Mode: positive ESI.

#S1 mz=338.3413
over 40% | 303.3038 [C22H39+ (H2O + NH3 lost)] 321.3142 [C22H41O+ (NH3 lost)] 338.3408 [C22H44NO+ precursor]
10 to 40% | 69.0695 81.0694 [C6H9+] 83.0851 [C6H11+] 95.0850 [C7H11+] 97.1007 [C7H13+] 100.0752 [C5H10NO+] 109.1007 [C8H13+] 111.0800 [C7H11O+] 111.1163 [C8H15+] 114.0909 [C6H12NO+] 121.1007 [C9H13+] 123.1163 [C9H15+] 128.1066 [C7H14NO+] 135.1164 [C10H15+] 142.1222 [C8H16NO+ (C14H28 lost)] 149.1320 [C11H17+ (C11H27NO lost)] 156.1378 [C9H18NO+ (C13H26 lost)] 163.1476 [C12H19+ (C10H25NO lost)] 304.3071
Result: FA 22:1 amide, C22H43NO, [M+H]+ (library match). Class: fatty acid amide. tR 692 s.

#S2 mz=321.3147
over 40% | 321.3140 [C22H41O+ precursor]
10 to 40% | 83.0850 [C6H11+] 95.0850 [C7H11+] 97.1006 [C7H13+] 109.1007 [C8H13+] 111.1163 [C8H15+] 303.3036 [C22H39+ (H2O lost)]
up to 10% | 69.0695 [C5H9+] 71.0851 [C5H11+] 81.0694 [C6H9+] 85.1007 [C6H13+] 97.0643 [C6H9O+] 111.0799 [C7H11O+] 121.1006 [C9H13+] 123.1163 [C9H15+ (C13H26O lost)] 125.1320 [C9H17+ (C13H24O lost)] 135.1163 [C10H15+ (C12H26O lost)] 137.1320 [C10H17+ (C12H24O lost)] 149.1320 [C11H17+ (C11H24O lost)] 151.1476 [C11H19+ (C11H22O lost)] 163.1476 [C12H19+ (C10H22O lost)] 304.3070
Result: The ion is C22H41O+. tR 692 s.

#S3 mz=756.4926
over 40% | 285.2413 [C17H33O3+]
10 to 40% | 211.2047 [C14H27O+] 495.4392 [C31H59O4+]
up to 10% | 95.0852 109.1006 191.0003 229.2154
Result: [M+NH4]+ of SQDG 14:0_14:0, C37H70O12S (rule-based lipid annotation). tR 732 s.

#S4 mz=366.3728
over 40% | 331.3344 [C24H43+ (H2O + NH3 lost)] 349.3448 [C24H45O+ (NH3 lost)] 366.3715 [C24H48NO+ precursor]
10 to 40% | 69.0694 [C5H9+] 71.0850 [C5H11+] 81.0693 [C6H9+] 83.0850 [C6H11+] 85.1005 [C6H13+] 95.0849 [C7H11+] 97.1006 [C7H13+] 100.0750 [C5H10NO+] 109.1006 [C8H13+] 111.1163 [C8H15+] 114.0907 [C6H12NO+] 121.1006 [C9H13+] 123.1162 [C9H15+] 125.0954 [C8H13O+] 128.1065 [C7H14NO+] 135.1162 [C10H15+] 142.1222 [C8H16NO+] 149.1319 [C11H17+] 163.1475 [C12H19+]
Result: C24H48NO+; most likely C24H47NO as [M+H]+. No structure assigned. Likely class: Fatty Acyls. tR 735 s.

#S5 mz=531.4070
over 40% | 105.0000 [C3H5O2S+]
10 to 40% | 71.0851 [C5H11+] 73.0280 [C3H5O2+] 85.1007 [C6H13+]
up to 10% | 57.0695 77.0051 [C2H5OS+] 97.1007 [C7H13+] 111.1164 [C8H15+] 123.0106 [C3H7O3S+] 345.2087 [C18H33O4S+ (C12H26O lost)]
Result: C30H58O5S, [M+H]+: CCCCCCCCCCCCOC(=O)CCSCCC(=O)OCCCCCCC(O)CCCCC or an isomer (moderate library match). Chain, branch and double-bond positions are not determined. (Organic acids and derivatives > Carboxylic acids and derivatives). tR 737 s.

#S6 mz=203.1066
over 40% | 203.1056 [C13H15O2+ precursor]
10 to 40% | 161.0954 [C11H13O+ (C2H2O lost)]
up to 10% | 143.0842 [C11H11+ (C2H4O2 lost)] 147.0797 157.1005 [C12H13+ (CH2O2 lost)] 159.1163 [C12H15+ (CO2 lost)] 175.0742 [C11H11O2+ (C2H4 lost)] 175.1109 [C12H15O+ (CO lost)] 185.0581 185.0949 [C13H13O+ (H2O lost)]
Result: The ion is C13H15O2+. tR 868 s.

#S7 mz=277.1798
over 40% | 235.1684 [C15H23O2+ (C2H2O lost)] 277.1788 [C17H25O3+ precursor]
10 to 40% | 221.1165 [C13H17O3+ (C4H8 lost)]
up to 10% | 121.1012 159.1153 [C12H15+ (C5H10O3 lost)] 165.0541 [C9H9O3+ (C8H16 lost)] 179.1069 203.1057 [C13H15O2+ (C4H10O lost)] 217.1223 [C14H17O2+ (C3H8O lost)] 219.1380 231.1376 [C15H19O2+ (C2H6O lost)] 259.1317 259.1693
Result: The ion is C17H25O3+. tR 885 s.
Structure candidates for C17H24O3 [M+H]+, most likely first: (2,6-ditert-butyl-4-formylphenyl) acetate, CC(=O)Oc1c(C(C)(C)C)cc(C=O)cc1C(C)(C)C 0.09; 1-(3,5-ditert-butyl-4-hydroxyphenyl)propane-1,2-dione, CC(=O)C(=O)c1cc(C(C)(C)C)c(O)c(C(C)(C)C)c1 0.06; (2,4-ditert-butyl-6-formylphenyl) acetate, CC(=O)Oc1c(C=O)cc(C(C)(C)C)cc1C(C)(C)C 0.04; 3,5-Di-tert-butyl-4-hydroxycinnamic acid, (E)-, CC(C)(C)c1cc(C=CC(=O)O)cc(C(C)(C)C)c1O 0.04; other 0.77

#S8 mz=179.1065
over 40% | 179.1058 [C11H15O2+ precursor]
10 to 40% | 137.0812 161.0954 [C11H13O+ (H2O lost)]
up to 10% | 93.0699 [C7H9+ (C4H6O2 lost)] 95.0854 [C7H11+ (C4H4O2 lost)] 105.0700 [C8H9+ (C3H6O2 lost)] 107.0853 [C8H11+ (C3H4O2 lost)] 109.0648 [C7H9O+ (C4H6O lost)] 119.0488 [C8H7O+ (C3H8O lost)] 119.0852 [C9H11+ (C2H4O2 lost)] 123.0437 [C7H7O2+ (C4H8 lost)] 123.0805 [C8H11O+ (C3H4O lost)] 133.0649 [C9H9O+ (C2H6O lost)] 133.1003 [C10H13+ (CH2O2 lost)] 137.0592 [C8H9O2+ (C3H6 lost)] 137.0954 [C9H13O+ (C2H2O lost)] 143.9938 147.0442 151.0750 [C9H11O2+ (C2H4 lost)] 151.1111 [C10H15O+ (CO lost)] 161.0589 161.0700
Result: The ion is C11H15O2+. tR 901 s.

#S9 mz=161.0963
over 40% | 161.0956 [C11H13O+ precursor]
up to 10% | 55.0685 56.9030 56.9740 68.9107 105.0695 [C8H9+ (C3H4O lost)] 119.0272 119.0852 [C9H11+ (C2H2O lost)] 129.9545 133.0643 [C9H9O+ (C2H4 lost)] 133.1007 [C10H13+ (CO lost)] 146.0726 [C10H10O+•]
Result: The ion is C11H13O+. tR 925 s.

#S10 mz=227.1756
over 40% | 227.1747 [C12H23N2O2+ precursor]
10 to 40% | 100.1116 [C6H14N+ (C6H9NO2 lost)] 209.1644 [C12H21N2O+ (H2O lost)]
up to 10% | 53.9725 110.0036 146.1153 163.1112 [C11H15O+ (CH8N2O lost)] 167.0685 170.1809 181.1001
Result: The ion is C12H23N2O2+. tR 945 s.
Structure candidates for C12H22N2O2 [M+H]+, most likely first: 1,8-diazacyclotetradecane-2,7-dione, O=C1CCCCC(=O)NCCCCCCN1 0.14; other 0.86

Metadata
Source given for the study: environmental samples
Instrument: LTQ Orbitrap Elite
Sample: material: seawater or river water; method: LC-MS/MS positive mode, LTQ Orbitrap Elite; setting: surf zone; extract: PPL solid-phase extraction; latitude and longitude as deposited: 32.87 N, 117.26 W
Dataset: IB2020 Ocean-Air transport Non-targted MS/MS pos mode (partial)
